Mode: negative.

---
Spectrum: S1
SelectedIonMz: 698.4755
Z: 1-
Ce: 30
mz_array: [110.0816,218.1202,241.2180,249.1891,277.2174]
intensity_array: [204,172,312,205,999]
ann: [null,null,"C15H29O2-",null,"C18H29O2-"]
Call: Tentative composition C38H69NO8P-. tR 558 s.

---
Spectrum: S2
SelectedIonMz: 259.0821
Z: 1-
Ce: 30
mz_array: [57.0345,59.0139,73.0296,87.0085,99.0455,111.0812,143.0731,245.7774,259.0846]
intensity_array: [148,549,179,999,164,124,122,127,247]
ann: ["C3H5O-","C2H3O2-","C3H5O2- (C8H10O5 lost)","C3H3O3- (C8H12O4 lost)","C5H7O2- (C6H8O5 lost)","C7H11O- (C4H4O6 lost)",null,null,"C11H15O7- (precursor)"]
Call: The ion is C11H15O7-. (p = 0.99). tR 558 s.

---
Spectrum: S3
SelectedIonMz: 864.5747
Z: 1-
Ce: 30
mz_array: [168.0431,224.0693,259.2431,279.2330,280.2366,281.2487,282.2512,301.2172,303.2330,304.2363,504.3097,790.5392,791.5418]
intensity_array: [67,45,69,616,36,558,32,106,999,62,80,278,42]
ann: ["C4H11NO4P-","C7H15NO5P-","C19H31-","C18H31O2-",null,"C18H33O2-",null,"C20H29O2-","C20H31O2-",null,"C25H47NO7P-","C45H77NO8P- (C3H6O2 lost)",null]
Call: Head-group and chain ions give phosphatidylcholine: PC 18:2_20:4, C46H80NO8P, [M+CH3COO]-. Chain lengths come from the fragments; sn-positions and double-bond positions are open. tR 559 s.

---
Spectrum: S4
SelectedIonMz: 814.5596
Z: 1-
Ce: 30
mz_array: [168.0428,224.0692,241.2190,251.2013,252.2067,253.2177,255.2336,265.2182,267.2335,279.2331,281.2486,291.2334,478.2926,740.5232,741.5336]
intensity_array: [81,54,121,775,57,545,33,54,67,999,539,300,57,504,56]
ann: ["C4H11NO4P-","C7H15NO5P-",null,"C16H27O2-",null,"C16H29O2-",null,"C17H29O2-","C17H31O2-","C18H31O2-","C18H33O2-","C19H31O2-","C23H45NO7P-","C41H75NO8P- (C3H6O2 lost)",null]
Call: PC 34:3, C42H78NO8P, [M+CH3COO]-; phosphatidylcholine by its class-specific fragments. tR 559 s.

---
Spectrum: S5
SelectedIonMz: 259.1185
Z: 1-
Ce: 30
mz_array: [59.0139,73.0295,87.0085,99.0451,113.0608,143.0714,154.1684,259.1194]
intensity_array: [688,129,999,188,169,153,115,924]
ann: ["C2H3O2-","C3H5O2- (C9H14O4 lost)","C3H3O3- (C9H16O3 lost)","C5H7O2- (C7H12O4 lost)","C6H9O2- (C6H10O4 lost)","C7H11O3- (C5H8O3 lost)",null,"C12H19O6- (precursor)"]
Call: The ion is C12H19O6-. (p = 1.00). tR 559 s.

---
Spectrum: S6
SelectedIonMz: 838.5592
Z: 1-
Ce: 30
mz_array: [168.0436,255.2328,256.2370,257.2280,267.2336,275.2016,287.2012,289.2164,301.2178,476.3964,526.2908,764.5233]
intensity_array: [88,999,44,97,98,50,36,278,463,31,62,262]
ann: ["C4H11NO4P-","C16H31O2-",null,"C19H29-","C17H31O2-","C18H27O2-",null,"C19H29O2-","C20H29O2-",null,null,"C43H75NO8P- (C3H6O2 lost)"]
Call: PC 16:0_20:5, C44H78NO8P, [M+CH3COO]-; phosphatidylcholine by its class-specific fragments. Double-bond positions are not determined. tR 559 s.

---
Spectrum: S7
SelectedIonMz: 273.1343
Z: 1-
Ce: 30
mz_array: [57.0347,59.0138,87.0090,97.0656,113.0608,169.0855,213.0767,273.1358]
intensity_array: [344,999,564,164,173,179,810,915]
ann: ["C3H5O-","C2H3O2-","C3H3O3- (C10H18O3 lost)","C6H9O- (C7H12O5 lost)","C6H9O2- (C7H12O4 lost)",null,"C10H13O5- (C3H8O lost)","C13H21O6- (precursor)"]
Call: The ion is C13H21O6-. (p = 1.00). tR 559 s.

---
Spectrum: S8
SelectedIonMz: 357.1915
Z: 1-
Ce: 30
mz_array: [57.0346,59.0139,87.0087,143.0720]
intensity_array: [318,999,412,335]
ann: ["C3H5O-","C2H3O2-","C3H3O3-","C7H11O3-"]
Call: The ion is C18H29O7-. (p = 0.94). tR 559 s.

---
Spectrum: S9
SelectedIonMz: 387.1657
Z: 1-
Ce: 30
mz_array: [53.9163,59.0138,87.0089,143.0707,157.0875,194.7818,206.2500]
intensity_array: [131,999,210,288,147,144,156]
ann: [null,"C2H3O2-","C3H3O3-","C7H11O3-","C8H13O3-",null,null]
Call: The ion is C18H27O9-. (p = 0.99). tR 559 s.

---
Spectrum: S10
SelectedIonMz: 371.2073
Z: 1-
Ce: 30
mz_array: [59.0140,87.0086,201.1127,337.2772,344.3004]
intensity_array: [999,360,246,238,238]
ann: ["C2H3O2-","C3H3O3-","C10H17O4- (C9H14O3 lost)",null,null]
Call: The ion is C19H31O7-. (p = 0.95). tR 559 s.

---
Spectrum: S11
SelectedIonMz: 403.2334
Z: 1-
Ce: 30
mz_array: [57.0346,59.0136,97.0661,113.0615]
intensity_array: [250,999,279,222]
ann: ["C3H5O-","C2H3O2-","C6H9O-","C6H9O2-"]
Call: The ion is C20H35O8-. (p = 0.98). tR 559 s.

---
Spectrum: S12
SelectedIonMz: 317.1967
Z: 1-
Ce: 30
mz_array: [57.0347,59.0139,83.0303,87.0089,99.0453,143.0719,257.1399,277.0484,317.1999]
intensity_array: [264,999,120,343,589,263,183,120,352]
ann: ["C3H5O-","C2H3O2-",null,"C3H3O3-","C5H7O2-","C7H11O3- (C9H18O3 lost)","C13H21O5- (C3H8O lost)",null,"C16H29O6- (precursor)"]
Call: The ion is C16H29O6-. (p = 0.98). tR 560 s.

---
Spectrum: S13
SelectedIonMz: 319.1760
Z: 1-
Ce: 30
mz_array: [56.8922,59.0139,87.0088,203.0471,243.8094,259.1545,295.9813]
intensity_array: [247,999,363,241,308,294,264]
ann: [null,"C2H3O2-","C3H3O3-",null,null,"C13H23O5- (C2H4O2 lost)",null]
Call: The ion is C15H27O7-. (p = 0.98). tR 560 s.

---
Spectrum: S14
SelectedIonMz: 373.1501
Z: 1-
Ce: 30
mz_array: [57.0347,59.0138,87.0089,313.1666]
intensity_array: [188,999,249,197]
ann: ["C3H5O-","C2H3O2-","C3H3O3-",null]
Call: The ion is C17H25O9-. (p = 0.94). tR 560 s.

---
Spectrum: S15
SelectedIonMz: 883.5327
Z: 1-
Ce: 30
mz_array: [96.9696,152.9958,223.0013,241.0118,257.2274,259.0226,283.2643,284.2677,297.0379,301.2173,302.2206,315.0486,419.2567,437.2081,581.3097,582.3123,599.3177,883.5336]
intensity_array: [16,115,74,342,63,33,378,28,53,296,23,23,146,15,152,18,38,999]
ann: ["H2O4P-","C3H6O5P-","C6H8O7P-","C6H10O8P-","C19H29-","C6H12O9P-","C18H35O2-",null,"C9H14O9P-","C20H29O2-",null,"C9H16O10P-","C21H40O6P-",null,"C27H50O11P-",null,null,"C47H80O13P- (precursor)"]
Call: Head-group and chain ions give phosphatidylinositol: PI 18:0_20:5, C47H81O13P, [M-H]-. tR 560 s.

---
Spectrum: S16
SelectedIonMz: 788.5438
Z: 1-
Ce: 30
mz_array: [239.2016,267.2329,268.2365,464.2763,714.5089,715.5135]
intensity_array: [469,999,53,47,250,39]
ann: ["C15H27O2-","C17H31O2-",null,null,"C39H73NO8P- (C3H6O2 lost)",null]
Call: PC 15:1_17:1, C40H76NO8P, [M+CH3COO]-; phosphatidylcholine by its class-specific fragments. tR 560 s.

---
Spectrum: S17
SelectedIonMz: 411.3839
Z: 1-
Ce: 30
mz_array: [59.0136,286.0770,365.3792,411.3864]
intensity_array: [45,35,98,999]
ann: ["C2H3O2-",null,"C25H49O- (CH2O2 lost)","C26H51O3- (precursor)"]
Call: The ion is C26H51O3-. Class: Fatty Acyls. (p = 0.99). tR 560 s.

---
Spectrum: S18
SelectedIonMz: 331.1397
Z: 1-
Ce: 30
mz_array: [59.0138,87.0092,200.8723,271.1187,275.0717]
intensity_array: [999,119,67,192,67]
ann: ["C2H3O2-","C3H3O3-",null,"C13H19O6- (C2H4O2 lost)",null]
Call: The ion is C15H23O8-. (p = 0.99). tR 560 s.

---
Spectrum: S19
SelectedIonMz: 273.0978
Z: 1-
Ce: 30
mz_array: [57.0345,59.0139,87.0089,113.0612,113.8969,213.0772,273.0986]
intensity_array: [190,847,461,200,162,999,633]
ann: ["C3H5O-","C2H3O2-","C3H3O3- (C9H14O4 lost)","C6H9O2- (C6H8O5 lost)",null,"C10H13O5- (C2H4O2 lost)","C12H17O7- (precursor)"]
Call: The ion is C12H17O7-. (p = 0.99). tR 560 s.

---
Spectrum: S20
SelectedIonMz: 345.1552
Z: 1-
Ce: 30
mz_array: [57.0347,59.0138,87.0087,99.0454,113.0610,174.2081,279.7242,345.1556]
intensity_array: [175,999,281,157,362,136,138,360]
ann: ["C3H5O-","C2H3O2-","C3H3O3-","C5H7O2-","C6H9O2-",null,null,"C16H25O8- (precursor)"]
Call: The ion is C16H25O8-. (p = 0.97). tR 560 s.

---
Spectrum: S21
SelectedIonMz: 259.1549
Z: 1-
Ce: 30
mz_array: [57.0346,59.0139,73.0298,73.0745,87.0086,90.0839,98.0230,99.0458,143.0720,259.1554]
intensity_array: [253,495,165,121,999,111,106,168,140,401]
ann: ["C3H5O-","C2H3O2-","C3H5O2- (C10H18O3 lost)",null,"C3H3O3- (C10H20O2 lost)",null,null,"C5H7O2- (C8H16O3 lost)","C7H11O3- (C6H12O2 lost)","C13H23O5- (precursor)"]
Call: The ion is C13H23O5-. (p = 1.00). tR 560 s.

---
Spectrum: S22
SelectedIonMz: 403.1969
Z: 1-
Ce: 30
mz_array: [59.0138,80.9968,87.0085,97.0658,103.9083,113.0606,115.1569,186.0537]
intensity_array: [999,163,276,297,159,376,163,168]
ann: ["C2H3O2-",null,"C3H3O3-","C6H9O-",null,"C6H9O2-",null,"C8H10O5-•"]
Call: The ion is C19H31O9-. (p = 0.98). tR 560 s.

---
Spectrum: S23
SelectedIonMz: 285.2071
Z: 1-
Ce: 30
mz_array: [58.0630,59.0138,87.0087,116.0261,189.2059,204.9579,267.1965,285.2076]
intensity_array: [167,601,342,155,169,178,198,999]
ann: [null,"C2H3O2-","C3H3O3- (C13H26O lost)",null,null,null,"C16H27O3- (H2O lost)","C16H29O4- (precursor)"]
Call: The ion is C16H29O4-. (p = 1.00). tR 561 s.

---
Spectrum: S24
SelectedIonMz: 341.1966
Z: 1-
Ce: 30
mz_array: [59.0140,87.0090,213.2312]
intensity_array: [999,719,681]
ann: ["C2H3O2-","C3H3O3-",null]
Call: The ion is C18H29O6-. (p = 0.91). tR 561 s.

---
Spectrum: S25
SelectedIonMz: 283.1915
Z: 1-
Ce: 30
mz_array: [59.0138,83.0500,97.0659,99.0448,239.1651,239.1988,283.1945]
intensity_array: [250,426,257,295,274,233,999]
ann: ["C2H3O2-","C5H7O-","C6H9O- (C10H18O3 lost)","C5H7O2- (C11H20O2 lost)","C14H23O3- (C2H4O lost)",null,"C16H27O4- (precursor)"]
Call: The ion is C16H27O4-. (p = 0.94). tR 561 s.

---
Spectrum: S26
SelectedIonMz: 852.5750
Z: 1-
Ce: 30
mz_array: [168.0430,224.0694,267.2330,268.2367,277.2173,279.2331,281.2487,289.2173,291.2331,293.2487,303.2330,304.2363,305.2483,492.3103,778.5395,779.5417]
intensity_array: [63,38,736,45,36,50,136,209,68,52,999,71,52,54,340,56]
ann: ["C4H11NO4P-",null,"C17H31O2-",null,null,"C18H31O2-","C18H33O2-","C19H29O2-","C19H31O2-","C19H33O2-","C20H31O2-",null,"C20H33O2-","C24H47NO7P-","C44H77NO8P- (C3H6O2 lost)",null]
Call: Head-group and chain ions give phosphatidylcholine: PC 17:1_20:4, C45H80NO8P, [M+CH3COO]-. Chain lengths come from the fragments; sn-positions and double-bond positions are open. tR 561 s.

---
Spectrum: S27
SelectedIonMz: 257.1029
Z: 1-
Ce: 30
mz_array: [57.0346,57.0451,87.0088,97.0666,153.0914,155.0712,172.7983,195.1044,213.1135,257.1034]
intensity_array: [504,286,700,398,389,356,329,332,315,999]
ann: ["C3H5O-",null,"C3H3O3- (C9H14O3 lost)","C6H9O- (C6H8O5 lost)","C9H13O2- (C3H4O4 lost)","C8H11O3- (C4H6O3 lost)",null,null,"C11H17O4- (CO2 lost)","C12H17O6- (precursor)"]
Call: The ion is C12H17O6-. (p = 0.99). tR 562 s.

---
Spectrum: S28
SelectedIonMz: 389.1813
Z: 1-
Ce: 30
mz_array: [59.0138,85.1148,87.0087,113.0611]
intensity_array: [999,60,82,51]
ann: ["C2H3O2-",null,"C3H3O3-","C6H9O2-"]
Call: The ion is C18H29O9-. (p = 0.98). tR 562 s.

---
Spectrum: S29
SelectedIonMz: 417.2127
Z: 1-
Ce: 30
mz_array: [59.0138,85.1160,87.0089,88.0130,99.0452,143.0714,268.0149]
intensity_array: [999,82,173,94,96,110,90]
ann: ["C2H3O2-",null,"C3H3O3-",null,"C5H7O2-","C7H11O3-",null]
Call: The ion is C20H33O9-. (p = 0.97). tR 562 s.

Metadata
Source: Caenorhabditis elegans
Acquired on: Thermo Orbitrap ID-X Tribrid
Study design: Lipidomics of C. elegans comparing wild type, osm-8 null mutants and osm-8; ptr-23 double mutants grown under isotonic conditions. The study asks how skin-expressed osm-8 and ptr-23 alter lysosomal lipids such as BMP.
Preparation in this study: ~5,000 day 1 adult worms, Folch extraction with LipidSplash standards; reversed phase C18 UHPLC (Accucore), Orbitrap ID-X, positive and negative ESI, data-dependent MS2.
Sample: medium: NGM plates with OP50, 51 mM NaCl; time: day 1 adult; material: whole worms (day 1 adults); method: negative mode lipidomics, C18; genotype: osm-8(dr170) ptr-23(dr180) double mutant
Title: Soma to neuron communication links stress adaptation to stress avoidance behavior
